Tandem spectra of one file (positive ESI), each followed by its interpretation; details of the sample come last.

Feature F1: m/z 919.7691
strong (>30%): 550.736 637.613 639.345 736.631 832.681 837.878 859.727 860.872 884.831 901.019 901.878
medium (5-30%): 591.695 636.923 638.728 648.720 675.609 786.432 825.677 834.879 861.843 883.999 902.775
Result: No confident match or formula. Retention time: 4032 s.

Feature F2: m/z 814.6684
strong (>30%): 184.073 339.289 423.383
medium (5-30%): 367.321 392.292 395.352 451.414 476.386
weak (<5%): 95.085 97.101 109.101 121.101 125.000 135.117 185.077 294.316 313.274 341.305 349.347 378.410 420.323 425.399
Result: Ion formula C47H93NO7P+; adduct and structure open. Retention time: 4036 s.
Peak formulas, by exact mass: m/z 95.085 C7H11+ | m/z 97.101 C7H13+ | m/z 184.073 C5H15NO4P+ | m/z 294.316 C20H40N+ | m/z 339.289 C21H39O3+ | m/z 341.305 C21H41O3+ | m/z 367.321 C23H43O3+ | m/z 378.410 C26H52N+ | m/z 392.292 C20H43NO4P+ | m/z 395.352 C25H47O3+ | m/z 423.383 C27H51O3+ | m/z 451.414 C29H55O3+ | m/z 476.386 C26H55NO4P+

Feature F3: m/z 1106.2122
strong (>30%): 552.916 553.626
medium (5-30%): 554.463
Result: No confident match or formula. Retention time: 4088 s.

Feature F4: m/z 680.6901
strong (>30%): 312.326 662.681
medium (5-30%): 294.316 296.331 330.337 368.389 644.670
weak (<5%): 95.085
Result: Cer 44:0;O2, C44H89NO3, [M+H]+ (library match). Belongs to ceramide. Retention time: 4049 s.
Peak formulas, by exact mass: m/z 294.316 C20H40N+ | m/z 312.326 C20H42NO+ | m/z 330.337 C20H44NO2+ | m/z 368.389 C24H50NO+ | m/z 644.670 C44H86NO+ (2 H2O lost) | m/z 662.681 C44H88NO2+ (H2O lost)

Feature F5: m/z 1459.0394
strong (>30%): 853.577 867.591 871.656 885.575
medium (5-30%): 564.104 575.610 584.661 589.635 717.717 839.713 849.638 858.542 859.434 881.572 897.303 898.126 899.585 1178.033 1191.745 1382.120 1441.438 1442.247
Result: Unassigned. Retention time: 3986 s.

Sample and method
Sample origin: Homo sapiens
Mass spectrometer: LTQ Orbitrap Velos
Material: Calu-3 2B4 cells
Treatment: MERS-CoV delta4b mutant infection
Method: lipidomics, positive mode
Time: 12 hours
Project: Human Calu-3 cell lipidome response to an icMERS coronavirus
